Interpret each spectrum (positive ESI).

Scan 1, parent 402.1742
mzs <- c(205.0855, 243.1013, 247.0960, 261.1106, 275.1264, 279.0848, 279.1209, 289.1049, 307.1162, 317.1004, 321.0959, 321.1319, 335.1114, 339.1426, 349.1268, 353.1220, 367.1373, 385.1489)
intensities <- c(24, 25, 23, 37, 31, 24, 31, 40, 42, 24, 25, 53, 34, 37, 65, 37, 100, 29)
Likely formula C18H24O9 ([M+NH4]+, ion C18H28NO9+). Eluted at 288 s.
Assigned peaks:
  367.1373 C18H23O8+ loss of H2O + NH3
  353.1220 C17H21O8+ loss of CH7NO
  349.1268 C18H21O7+ loss of 2 H2O + NH3
  339.1426 C17H23O7+ loss of CH5NO2
  335.1114 C17H19O7+ loss of CH9NO2
  321.1319 C17H21O6+ loss of CH7NO3
  321.0959 C16H17O7+ loss of C2H11NO2
  317.1004 C17H17O6+ loss of CH11NO3
  307.1162 C16H19O6+ loss of C2H9NO3
  289.1049 C16H17O5+ loss of C2H11NO4
  279.1209 C15H19O5+ loss of C3H9NO4
  275.1264 C16H19O4+ loss of C2H9NO5
  261.1106 C15H17O4+ loss of C3H11NO5
  243.1013 C15H15O3+ loss of C3H13NO6
  205.0855 C12H13O3+ loss of C6H15NO6

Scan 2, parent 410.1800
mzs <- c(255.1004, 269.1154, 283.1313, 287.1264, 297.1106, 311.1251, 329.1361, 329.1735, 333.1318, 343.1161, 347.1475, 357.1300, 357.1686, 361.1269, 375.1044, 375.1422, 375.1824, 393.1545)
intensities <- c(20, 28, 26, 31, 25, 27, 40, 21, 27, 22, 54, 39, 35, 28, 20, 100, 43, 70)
Likely formula C20H24O8 ([M+NH4]+, ion C20H28NO8+). Eluted at 319 s.
Assigned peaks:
  375.1422 C20H23O7+ loss of H2O + NH3
  361.1269 C19H21O7+ loss of CH7NO
  347.1475 C19H23O6+ loss of CH5NO2
  343.1161 C19H19O6+ loss of CH9NO2
  333.1318 C18H21O6+ loss of C2H7NO2
  329.1361 C19H21O5+ loss of CH7NO3
  297.1106 C18H17O4+ loss of C2H11NO4
  287.1264 C17H19O4+ loss of C3H9NO4
  283.1313 C18H19O3+ loss of C2H9NO5
  269.1154 C17H17O3+ loss of C3H11NO5

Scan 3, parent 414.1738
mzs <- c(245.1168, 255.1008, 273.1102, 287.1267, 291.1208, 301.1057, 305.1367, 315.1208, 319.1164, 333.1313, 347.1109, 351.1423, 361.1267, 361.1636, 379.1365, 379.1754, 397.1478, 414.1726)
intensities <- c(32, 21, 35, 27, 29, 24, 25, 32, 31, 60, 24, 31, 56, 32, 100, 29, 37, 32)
Likely formula C19H24O9 ([M+NH4]+, ion C19H28NO9+). Eluted at 284 s.
Assigned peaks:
  414.1726 precursor
  397.1478 C19H25O9+ loss of NH3
  379.1365 C19H23O8+ loss of H2O + NH3
  361.1267 C19H21O7+ loss of 2 H2O + NH3
  351.1423 C18H23O7+ loss of CH5NO2
  347.1109 C18H19O7+ loss of CH9NO2
  333.1313 C18H21O6+ loss of CH7NO3
  319.1164 C17H19O6+ loss of C2H9NO3
  315.1208 C18H19O5+ loss of CH9NO4
  305.1367 C17H21O5+ loss of C2H7NO4
  301.1057 C17H17O5+ loss of C2H11NO4
  291.1208 C16H19O5+ loss of C3H9NO4
  287.1267 C17H19O4+ loss of C2H9NO5
  273.1102 C16H17O4+ loss of C3H11NO5
  255.1008 C16H15O3+ loss of C3H13NO6
  245.1168 C15H17O3+ loss of C4H11NO6

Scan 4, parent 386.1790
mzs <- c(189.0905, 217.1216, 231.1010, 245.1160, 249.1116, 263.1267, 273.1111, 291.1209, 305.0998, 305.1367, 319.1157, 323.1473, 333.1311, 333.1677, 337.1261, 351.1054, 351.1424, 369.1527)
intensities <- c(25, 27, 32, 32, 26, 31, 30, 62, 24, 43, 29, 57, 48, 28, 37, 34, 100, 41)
Likely formula C18H24O8 ([M+NH4]+, ion C18H28NO8+). Eluted at 320 s.
Assigned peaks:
  369.1527 C18H25O8+ loss of NH3
  351.1424 C18H23O7+ loss of H2O + NH3
  337.1261 C17H21O7+ loss of CH7NO
  333.1311 C18H21O6+ loss of 2 H2O + NH3
  323.1473 C17H23O6+ loss of CH5NO2
  319.1157 C17H19O6+ loss of CH9NO2
  305.1367 C17H21O5+ loss of CH7NO3
  305.0998 C16H17O6+ loss of C2H11NO2
  291.1209 C16H19O5+ loss of C2H9NO3
  273.1111 C16H17O4+ loss of C2H11NO4
  263.1267 C15H19O4+ loss of C3H9NO4
  249.1116 C14H17O4+ loss of C4H11NO4
  245.1160 C15H17O3+ loss of C3H11NO5
  217.1216 C14H17O2+ loss of C4H11NO6
  189.0905 C12H13O2+ loss of C6H15NO6

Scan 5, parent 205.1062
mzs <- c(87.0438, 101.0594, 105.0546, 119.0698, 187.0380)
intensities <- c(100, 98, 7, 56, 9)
Likely formula C9H16O5 ([M+H]+, ion C9H17O5+). Eluted at 268 s.
Assigned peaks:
  119.0698 C5H11O3+ loss of C4H6O2
  105.0546 C4H9O3+ loss of C5H8O2
  101.0594 C5H9O2+ loss of C4H8O3
  87.0438 C4H7O2+ loss of C5H10O3

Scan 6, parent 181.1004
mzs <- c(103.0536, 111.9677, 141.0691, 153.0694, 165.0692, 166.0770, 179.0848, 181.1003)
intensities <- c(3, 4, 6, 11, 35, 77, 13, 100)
The ion is C14H13+. Eluted at 278 s.
Assigned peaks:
  181.1003 precursor
  166.0770 C13H10+•
  165.0692 C13H9+ loss of CH4
  153.0694 C12H9+ loss of C2H4
  141.0691 C11H9+ loss of C3H4
  103.0536 C8H7+ loss of C6H6

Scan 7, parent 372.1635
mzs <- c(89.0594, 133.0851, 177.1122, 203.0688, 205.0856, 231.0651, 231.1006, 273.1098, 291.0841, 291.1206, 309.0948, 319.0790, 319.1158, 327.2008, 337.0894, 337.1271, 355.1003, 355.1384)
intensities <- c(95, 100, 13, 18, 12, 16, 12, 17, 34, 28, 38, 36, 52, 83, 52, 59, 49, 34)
Likely formula C17H22O8 ([M+NH4]+, ion C17H26NO8+). Eluted at 194 s.
Assigned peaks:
  337.1271 C17H21O7+ loss of H2O + NH3
  319.1158 C17H19O6+ loss of 2 H2O + NH3
  309.0948 C15H17O7+ loss of C2H9NO
  291.1206 C16H19O5+ loss of CH7NO3
  291.0841 C15H15O6+ loss of C2H11NO2
  231.1006 C14H15O3+ loss of C3H11NO5
  205.0856 C12H13O3+ loss of C5H13NO5
  203.0688 C12H11O3+ loss of C5H15NO5
  177.1122 C8H17O4+ loss of C9H9NO4
  133.0851 C6H13O3+
  89.0594 C4H9O2+

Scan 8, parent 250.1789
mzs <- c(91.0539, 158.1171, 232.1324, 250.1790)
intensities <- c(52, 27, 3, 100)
Likely formula C15H24NO2 ([M]+, ion C15H24NO2+). Eluted at 220 s.
Chance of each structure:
  C[N+](C)(CCCCCC(=O)O)Cc1ccccc1 as [M]+ (in silico), p=0.21
  8-(benzylamino)octanoic acid, O=C(O)CCCCCCCNCc1ccccc1 as [M+H]+, p=0.03
  something else, p=0.76
Assigned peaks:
  250.1790 precursor
  158.1171 C8H16NO2+ loss of C7H8
  91.0539 C7H7+ loss of C8H17NO2

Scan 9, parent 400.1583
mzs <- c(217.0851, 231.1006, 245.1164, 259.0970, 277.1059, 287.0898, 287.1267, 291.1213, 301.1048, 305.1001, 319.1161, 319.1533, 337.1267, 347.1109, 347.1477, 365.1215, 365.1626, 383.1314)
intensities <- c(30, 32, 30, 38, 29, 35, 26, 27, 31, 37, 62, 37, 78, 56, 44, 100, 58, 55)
Likely formula C18H22O9 ([M+NH4]+, ion C18H26NO9+). Eluted at 259 s.
Assigned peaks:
  383.1314 C18H23O9+ loss of NH3
  365.1215 C18H21O8+ loss of H2O + NH3
  347.1109 C18H19O7+ loss of 2 H2O + NH3
  337.1267 C17H21O7+ loss of CH5NO2
  319.1161 C17H19O6+ loss of CH7NO3
  305.1001 C16H17O6+ loss of C2H9NO3
  301.1048 C17H17O5+ loss of CH9NO4
  291.1213 C16H19O5+ loss of C2H7NO4
  287.1267 C17H19O4+ loss of CH7NO5
  287.0898 C16H15O5+ loss of C2H11NO4
  277.1059 C15H17O5+ loss of C3H9NO4
  245.1164 C15H17O3+ loss of C3H9NO6
  231.1006 C14H15O3+ loss of C4H11NO6
  217.0851 C13H13O3+ loss of C5H13NO6

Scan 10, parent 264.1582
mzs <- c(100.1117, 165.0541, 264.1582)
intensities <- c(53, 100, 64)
Likely formula C15H21NO3 ([M+H]+, ion C15H22NO3+). Eluted at 263 s.
Assigned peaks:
  264.1582 precursor
  165.0541 C9H9O3+ loss of C6H13N
  100.1117 C6H14N+ loss of C9H8O3

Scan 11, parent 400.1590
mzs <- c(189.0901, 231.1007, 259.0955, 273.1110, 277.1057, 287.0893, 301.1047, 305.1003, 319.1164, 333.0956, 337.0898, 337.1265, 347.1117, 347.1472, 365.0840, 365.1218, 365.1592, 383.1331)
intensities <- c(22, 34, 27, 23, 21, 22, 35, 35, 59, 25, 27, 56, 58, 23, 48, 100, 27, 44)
Likely formula C18H22O9 ([M+NH4]+, ion C18H26NO9+). Eluted at 221 s.
Assigned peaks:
  383.1331 C18H23O9+ loss of NH3
  365.1218 C18H21O8+ loss of H2O + NH3
  347.1117 C18H19O7+ loss of 2 H2O + NH3
  337.1265 C17H21O7+ loss of CH5NO2
  337.0898 C16H17O8+ loss of C2H9NO
  333.0956 C17H17O7+ loss of CH9NO2
  319.1164 C17H19O6+ loss of CH7NO3
  305.1003 C16H17O6+ loss of C2H9NO3
  301.1047 C17H17O5+ loss of CH9NO4
  287.0893 C16H15O5+ loss of C2H11NO4
  277.1057 C15H17O5+ loss of C3H9NO4
  273.1110 C16H17O4+ loss of C2H9NO5
  259.0955 C15H15O4+ loss of C3H11NO5
  231.1007 C14H15O3+ loss of C4H11NO6
  189.0901 C12H13O2+

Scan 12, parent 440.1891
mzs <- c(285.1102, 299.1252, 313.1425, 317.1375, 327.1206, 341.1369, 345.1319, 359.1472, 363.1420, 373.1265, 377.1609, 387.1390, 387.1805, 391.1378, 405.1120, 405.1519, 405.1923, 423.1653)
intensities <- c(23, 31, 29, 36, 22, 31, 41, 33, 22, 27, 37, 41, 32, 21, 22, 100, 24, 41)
Likely formula C21H26O9 ([M+NH4]+, ion C21H30NO9+). Eluted at 324 s.
Assigned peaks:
  405.1519 C21H25O8+ loss of H2O + NH3
  391.1378 C20H23O8+ loss of CH7NO
  373.1265 C20H21O7+ loss of CH9NO2
  363.1420 C19H23O7+ loss of C2H7NO2
  359.1472 C20H23O6+ loss of CH7NO3
  345.1319 C19H21O6+ loss of C2H9NO3
  341.1369 C20H21O5+ loss of CH9NO4
  327.1206 C19H19O5+ loss of C2H11NO4
  317.1375 C18H21O5+ loss of C3H9NO4
  313.1425 C19H21O4+ loss of C2H9NO5

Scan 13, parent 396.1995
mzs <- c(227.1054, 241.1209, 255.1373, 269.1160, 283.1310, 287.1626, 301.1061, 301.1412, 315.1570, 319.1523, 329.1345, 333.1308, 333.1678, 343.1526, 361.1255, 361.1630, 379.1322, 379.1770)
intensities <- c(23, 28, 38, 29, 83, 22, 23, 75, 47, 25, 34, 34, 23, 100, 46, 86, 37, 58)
Likely formula C20H26O7 ([M+NH4]+, ion C20H30NO7+). Eluted at 359 s.
Assigned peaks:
  361.1630 C20H25O6+ loss of H2O + NH3
  343.1526 C20H23O5+ loss of 2 H2O + NH3
  333.1678 C19H25O5+ loss of CH5NO2
  333.1308 C18H21O6+ loss of C2H9NO
  319.1523 C18H23O5+ loss of C2H7NO2
  315.1570 C19H23O4+ loss of CH7NO3
  301.1412 C18H21O4+ loss of C2H9NO3
  301.1061 C17H17O5+ loss of C3H13NO2
  287.1626 C18H23O3+ loss of C2H7NO4
  283.1310 C18H19O3+ loss of C2H11NO4
  269.1160 C17H17O3+ loss of C3H13NO4
  255.1373 C17H19O2+ loss of C3H11NO5

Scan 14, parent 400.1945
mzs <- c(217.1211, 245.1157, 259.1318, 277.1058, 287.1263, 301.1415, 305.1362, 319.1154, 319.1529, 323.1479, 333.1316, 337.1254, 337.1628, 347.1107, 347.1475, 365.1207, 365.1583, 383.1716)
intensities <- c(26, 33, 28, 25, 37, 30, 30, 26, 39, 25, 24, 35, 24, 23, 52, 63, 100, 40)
Likely formula C19H26O8 ([M+NH4]+, ion C19H30NO8+). Eluted at 327 s.
Assigned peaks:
  365.1583 C19H25O7+ loss of H2O + NH3
  347.1475 C19H23O6+ loss of 2 H2O + NH3
  337.1628 C18H25O6+ loss of CH5NO2
  333.1316 C18H21O6+ loss of CH9NO2
  323.1479 C17H23O6+ loss of C2H7NO2
  319.1529 C18H23O5+ loss of CH7NO3
  319.1154 C17H19O6+ loss of C2H11NO2
  305.1362 C17H21O5+ loss of C2H9NO3
  301.1415 C18H21O4+ loss of CH9NO4
  287.1263 C17H19O4+ loss of C2H11NO4
  259.1318 C16H19O3+ loss of C3H11NO5
  217.1211 C14H17O2+ loss of C5H13NO6

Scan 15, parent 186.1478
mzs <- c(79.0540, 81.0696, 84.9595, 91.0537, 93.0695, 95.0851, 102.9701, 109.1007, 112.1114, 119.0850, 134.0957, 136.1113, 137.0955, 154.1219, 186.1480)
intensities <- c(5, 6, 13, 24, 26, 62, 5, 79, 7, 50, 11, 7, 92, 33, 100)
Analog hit: gabapentin | NCC1(CC(=O)O)CCCCC1 | [M+H]+ | delta +14.0157 | +CH2. That gives C10H19NO2 ([M+H]+). Treat the relationship as a lead only. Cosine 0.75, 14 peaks. Eluted at 347 s.
Assigned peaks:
  186.1480 precursor
  154.1219 C9H16NO+ loss of CH4O
  137.0955 C9H13O+ loss of CH7NO
  136.1113 C9H14N+ loss of CH6O2
  119.0850 C9H11+ loss of CH9NO2
  112.1114 C7H14N+ loss of C3H6O2
  109.1007 C8H13+ loss of C2H7NO2
  95.0851 C7H11+ loss of C3H9NO2
  93.0695 C7H9+ loss of C3H11NO2
  91.0537 C7H7+ loss of C3H13NO2
  81.0696 C6H9+ loss of C4H11NO2
  79.0540 C6H7+ loss of C4H13NO2

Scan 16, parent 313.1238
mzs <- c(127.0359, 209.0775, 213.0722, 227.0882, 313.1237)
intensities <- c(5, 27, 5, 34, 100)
Likely formula C13H22O7 ([M+Na]+, ion C13H22NaO7+). Eluted at 345 s.
Chance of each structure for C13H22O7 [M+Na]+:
  COC(=O)CC(C)OC(=O)CC(C)OC(=O)CC(C)O, p=0.13
  something else, p=0.87
Assigned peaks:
  313.1237 precursor
  227.0882 C9H16NaO5+ loss of C4H6O2
  213.0722 C8H14NaO5+ loss of C5H8O2
  209.0775 C9H14NaO4+ loss of C4H8O3
  127.0359 C4H8NaO3+ loss of C9H14O4

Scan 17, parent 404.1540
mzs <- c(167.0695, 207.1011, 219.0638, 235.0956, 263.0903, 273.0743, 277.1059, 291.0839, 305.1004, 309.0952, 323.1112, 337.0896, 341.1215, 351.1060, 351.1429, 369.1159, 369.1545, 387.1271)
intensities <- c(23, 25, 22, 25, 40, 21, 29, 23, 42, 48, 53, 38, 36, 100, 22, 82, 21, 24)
Likely formula C17H22O10 ([M+NH4]+, ion C17H26NO10+). Eluted at 230 s.
Assigned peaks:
  387.1271 C17H23O10+ loss of NH3
  369.1159 C17H21O9+ loss of H2O + NH3
  351.1060 C17H19O8+ loss of 2 H2O + NH3
  341.1215 C16H21O8+ loss of CH5NO2
  337.0896 C16H17O8+ loss of CH9NO2
  323.1112 C16H19O7+ loss of CH7NO3
  309.0952 C15H17O7+ loss of C2H9NO3
  305.1004 C16H17O6+ loss of CH9NO4
  277.1059 C15H17O5+ loss of C2H9NO5
  273.0743 C15H13O5+ loss of C2H13NO5
  263.0903 C14H15O5+ loss of C3H11NO5
  235.0956 C13H15O4+ loss of C4H11NO6
  219.0638 C12H11O4+ loss of C5H15NO6
  207.1011 C12H15O3+ loss of C5H11NO7
  167.0695 C9H11O3+

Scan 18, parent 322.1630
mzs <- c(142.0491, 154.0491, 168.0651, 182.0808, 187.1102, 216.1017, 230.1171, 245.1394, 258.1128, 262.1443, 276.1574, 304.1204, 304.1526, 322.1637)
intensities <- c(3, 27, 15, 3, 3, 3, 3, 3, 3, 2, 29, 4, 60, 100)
Likely formula C17H23NO5 ([M+H]+, ion C17H24NO5+). Eluted at 311 s.
Assigned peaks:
  322.1637 precursor
  304.1526 C17H22NO4+ loss of H2O
  276.1574 C16H22NO3+ loss of CH2O2
  230.1171 C14H16NO2+ loss of C3H8O3
  216.1017 C13H14NO2+ loss of C4H10O3
  187.1102 C13H15O+ loss of C4H9NO4
  182.0808 C9H12NO3+ loss of C8H12O2
  168.0651 C8H10NO3+ loss of C9H14O2
  154.0491 C7H8NO3+ loss of C10H16O2
  142.0491 C6H8NO3+ loss of C11H16O2

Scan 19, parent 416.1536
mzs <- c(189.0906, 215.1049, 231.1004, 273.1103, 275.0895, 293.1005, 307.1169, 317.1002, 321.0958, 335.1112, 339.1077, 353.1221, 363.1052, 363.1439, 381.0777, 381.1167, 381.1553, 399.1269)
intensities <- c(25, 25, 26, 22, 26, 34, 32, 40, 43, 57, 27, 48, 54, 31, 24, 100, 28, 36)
Likely formula C18H22O10 ([M+NH4]+, ion C18H26NO10+). Eluted at 218 s.
Assigned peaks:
  399.1269 C18H23O10+ loss of NH3
  381.1167 C18H21O9+ loss of H2O + NH3
  363.1052 C18H19O8+ loss of 2 H2O + NH3
  353.1221 C17H21O8+ loss of CH5NO2
  335.1112 C17H19O7+ loss of CH7NO3
  321.0958 C16H17O7+ loss of C2H9NO3
  317.1002 C17H17O6+ loss of CH9NO4
  307.1169 C16H19O6+ loss of C2H7NO4
  293.1005 C15H17O6+ loss of C3H9NO4
  275.0895 C15H15O5+ loss of C3H11NO5
  273.1103 C16H17O4+ loss of C2H9NO6
  231.1004 C14H15O3+ loss of C4H11NO7
  215.1049 C14H15O2+
  189.0906 C12H13O2+

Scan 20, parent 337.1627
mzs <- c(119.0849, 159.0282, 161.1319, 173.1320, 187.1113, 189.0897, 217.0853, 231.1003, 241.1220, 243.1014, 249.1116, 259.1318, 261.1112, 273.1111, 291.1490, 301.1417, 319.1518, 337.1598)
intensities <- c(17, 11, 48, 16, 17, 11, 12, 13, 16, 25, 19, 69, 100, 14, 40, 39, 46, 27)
Formula C18H24O6, ion [M+H]+. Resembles Dihydrotetrodecamycin (CC1OC(=O)C2=C1OC1C(O)C3(O)CCCCC3C(C)(C2=O)C1C) but not peak for peak; possibly an isomer. Compound class: Organoheterocyclic compounds / Dihydrofurans. Eluted at 320 s.
Assigned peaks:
  337.1598 precursor
  319.1518 C18H23O5+ loss of H2O
  301.1417 C18H21O4+ loss of 2 H2O
  261.1112 C15H17O4+ loss of C3H8O2
  259.1318 C16H19O3+ loss of C2H6O3
  249.1116 C14H17O4+ loss of C4H8O2
  243.1014 C15H15O3+ loss of C3H10O3
  241.1220 C16H17O2+ loss of C2H8O4
  217.0853 C13H13O3+ loss of C5H12O3
  187.1113 C13H15O+ loss of C5H10O5
  173.1320 C13H17+ loss of C5H8O6
  161.1319 C12H17+ loss of C6H8O6
  159.0282 C6H7O5+ loss of C12H18O
  119.0849 C9H11+

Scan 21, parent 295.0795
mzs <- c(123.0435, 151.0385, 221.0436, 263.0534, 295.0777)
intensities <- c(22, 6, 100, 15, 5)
The ion is C14H15O7+. Eluted at 183 s.
Assigned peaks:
  295.0777 precursor
  263.0534 C13H11O6+ loss of CH4O
  221.0436 C11H9O5+ loss of C3H6O2
  151.0385 C8H7O3+ loss of C6H8O4
  123.0435 C7H7O2+ loss of C7H8O5

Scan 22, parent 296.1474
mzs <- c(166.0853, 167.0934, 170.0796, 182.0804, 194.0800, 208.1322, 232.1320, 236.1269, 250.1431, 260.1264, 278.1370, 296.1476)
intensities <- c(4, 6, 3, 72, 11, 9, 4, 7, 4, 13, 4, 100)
The ion is C15H22NO5+. Eluted at 171 s.
Assigned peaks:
  296.1476 precursor
  278.1370 C15H20NO4+ loss of H2O
  260.1264 C15H18NO3+ loss of 2 H2O
  250.1431 C14H20NO3+ loss of CH2O2
  236.1269 C13H18NO3+ loss of C2H4O2
  232.1320 C14H18NO2+ loss of CH2O2 + H2O
  208.1322 C12H18NO2+ loss of C3H4O3
  194.0800 C10H12NO3+ loss of C5H10O2
  182.0804 C9H12NO3+ loss of C6H10O2
  170.0796 C8H12NO3+ loss of C7H10O2
  166.0853 C9H12NO2+ loss of C6H10O3

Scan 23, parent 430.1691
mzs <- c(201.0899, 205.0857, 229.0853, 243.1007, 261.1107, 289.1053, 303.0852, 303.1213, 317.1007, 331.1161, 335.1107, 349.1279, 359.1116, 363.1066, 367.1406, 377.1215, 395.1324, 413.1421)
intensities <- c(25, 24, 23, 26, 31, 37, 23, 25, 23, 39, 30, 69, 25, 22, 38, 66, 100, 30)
Likely formula C19H24O10 ([M+NH4]+, ion C19H28NO10+). Eluted at 251 s.
Assigned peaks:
  413.1421 C19H25O10+ loss of NH3
  395.1324 C19H23O9+ loss of H2O + NH3
  377.1215 C19H21O8+ loss of 2 H2O + NH3
  363.1066 C18H19O8+ loss of CH9NO2
  359.1116 C19H19O7+ loss of H9NO3
  335.1107 C17H19O7+ loss of C2H9NO3
  331.1161 C18H19O6+ loss of CH9NO4
  317.1007 C17H17O6+ loss of C2H11NO4
  303.1213 C17H19O5+ loss of C2H9NO5
  303.0852 C16H15O6+ loss of C3H13NO4
  289.1053 C16H17O5+ loss of C3H11NO5
  261.1107 C15H17O4+ loss of C4H11NO6
  229.0853 C14H13O3+
  205.0857 C12H13O3+
  201.0899 C13H13O2+

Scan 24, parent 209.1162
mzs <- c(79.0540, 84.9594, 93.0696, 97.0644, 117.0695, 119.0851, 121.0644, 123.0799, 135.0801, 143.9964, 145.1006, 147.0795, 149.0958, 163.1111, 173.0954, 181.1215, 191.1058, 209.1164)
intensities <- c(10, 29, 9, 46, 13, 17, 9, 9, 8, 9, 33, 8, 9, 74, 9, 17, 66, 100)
The ion is C12H17O3+. Eluted at 283 s.
Assigned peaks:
  209.1164 precursor
  191.1058 C12H15O2+ loss of H2O
  181.1215 C11H17O2+ loss of CO
  173.0954 C12H13O+ loss of 2 H2O
  163.1111 C11H15O+ loss of CH2O2
  149.0958 C10H13O+ loss of C2H4O2
  147.0795 C10H11O+ loss of C2H6O2
  145.1006 C11H13+ loss of CH2O2 + H2O
  135.0801 C9H11O+ loss of C3H6O2
  123.0799 C8H11O+ loss of C4H6O2
  121.0644 C8H9O+ loss of C4H8O2
  119.0851 C9H11+ loss of C3H6O3
  117.0695 C9H9+ loss of C3H8O3
  97.0644 C6H9O+ loss of C6H8O2
  93.0696 C7H9+ loss of C5H8O3
  79.0540 C6H7+ loss of C6H10O3

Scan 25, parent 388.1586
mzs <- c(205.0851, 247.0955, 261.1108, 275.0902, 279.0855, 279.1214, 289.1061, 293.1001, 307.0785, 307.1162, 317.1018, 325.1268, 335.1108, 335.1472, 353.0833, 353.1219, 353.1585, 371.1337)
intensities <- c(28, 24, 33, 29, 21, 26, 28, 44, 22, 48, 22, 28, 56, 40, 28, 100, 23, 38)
Likely formula C17H22O9 ([M+NH4]+, ion C17H26NO9+). Likely class: Prenol lipids. Eluted at 238 s.
Assigned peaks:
  353.1219 C17H21O8+ loss of H2O + NH3
  335.1108 C17H19O7+ loss of 2 H2O + NH3
  325.1268 C16H21O7+ loss of CH5NO2
  307.1162 C16H19O6+ loss of CH7NO3
  293.1001 C15H17O6+ loss of C2H9NO3
  289.1061 C16H17O5+ loss of CH9NO4
  279.1214 C15H19O5+ loss of C2H7NO4
  279.0855 C14H15O6+ loss of C3H11NO3
  275.0902 C15H15O5+ loss of C2H11NO4
  261.1108 C15H17O4+ loss of C2H9NO5
  247.0955 C14H15O4+ loss of C3H11NO5
  205.0851 C12H13O3+ loss of C5H13NO6

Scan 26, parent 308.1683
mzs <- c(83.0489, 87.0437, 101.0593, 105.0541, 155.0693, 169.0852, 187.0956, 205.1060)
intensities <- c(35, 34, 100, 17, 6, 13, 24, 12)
Likely formula C13H22O7 ([M+NH4]+, ion C13H26NO7+). Eluted at 347 s.
Chance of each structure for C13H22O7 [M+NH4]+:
  COC(=O)CC(C)OC(=O)CC(C)OC(=O)CC(C)O, p=0.13
  3-[3-(4-hydroxybutanoyloxy)pentanoyloxy]butanoic acid, CCC(CC(=O)OC(C)CC(=O)O)OC(=O)CCCO, p=0.04
  something else, p=0.83
Assigned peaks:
  205.1060 C9H17O5+ loss of C4H9NO2
  187.0956 C9H15O4+ loss of C4H11NO3
  169.0852 C9H13O3+ loss of C4H13NO4
  155.0693 C8H11O3+ loss of C5H15NO4
  105.0541 C4H9O3+
  101.0593 C5H9O2+
  87.0437 C4H7O2+
  83.0489 C5H7O+

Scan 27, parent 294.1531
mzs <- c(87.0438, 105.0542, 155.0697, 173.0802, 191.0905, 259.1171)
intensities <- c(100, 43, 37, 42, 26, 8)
The ion is C12H24NO7+. Likely class: Carboxylic acids and derivatives. Eluted at 299 s.
Assigned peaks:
  259.1171 C12H19O6+ loss of H2O + NH3
  191.0905 C8H15O5+ loss of C4H9NO2
  173.0802 C8H13O4+ loss of C4H11NO3
  155.0697 C8H11O3+ loss of C4H13NO4
  105.0542 C4H9O3+ loss of C8H15NO4
  87.0438 C4H7O2+

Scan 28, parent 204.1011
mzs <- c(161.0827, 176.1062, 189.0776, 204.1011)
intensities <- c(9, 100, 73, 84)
The ion is C12H14NO2+. Eluted at 256 s.
Assigned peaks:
  204.1011 precursor
  189.0776 C11H11NO2+•
  176.1062 C11H14NO+ loss of CO

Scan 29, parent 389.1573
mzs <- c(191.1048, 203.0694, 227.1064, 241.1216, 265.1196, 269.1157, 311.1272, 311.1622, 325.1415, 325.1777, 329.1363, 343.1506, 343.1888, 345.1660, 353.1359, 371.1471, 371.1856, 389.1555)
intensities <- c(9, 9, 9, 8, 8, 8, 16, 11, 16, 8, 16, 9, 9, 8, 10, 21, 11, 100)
The ion is C21H25O7+. Eluted at 384 s.
Chance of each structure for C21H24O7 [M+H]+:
  11,12-Epoxypukalide, C=C(C)C1CCC23OC2C(CC2(C)OC2c2cc(C(=O)OC)c(o2)C1)OC3=O, p=0.19
  COC1=CC(=O)C2CC3OC(=O)CC4C(C)=C(OC)C(=O)C(C2(C)C1=O)C34C, p=0.06
  something else, p=0.75
Assigned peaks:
  389.1555 precursor
  371.1471 C21H23O6+ loss of H2O
  353.1359 C21H21O5+ loss of 2 H2O
  329.1363 C19H21O5+ loss of C2H4O2
  325.1415 C20H21O4+ loss of CH2O2 + H2O
  311.1622 C20H23O3+ loss of CH2O4
  311.1272 C19H19O4+ loss of C2H6O3
  269.1157 C17H17O3+ loss of C4H8O4
  241.1216 C16H17O2+ loss of C5H8O5
  227.1064 C15H15O2+ loss of C6H10O5
  203.0694 C12H11O3+ loss of C9H14O4

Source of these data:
Source given for the study: environmental samples
MS platform: Q Exactive
Sample: setting: Amazon rain-forest soil; method: C18 reverse phase, positive mode, Q Exactive; material: soil dissolved organic matter; extract: solid phase extraction (PPL), methanol
Study: Soil DOM
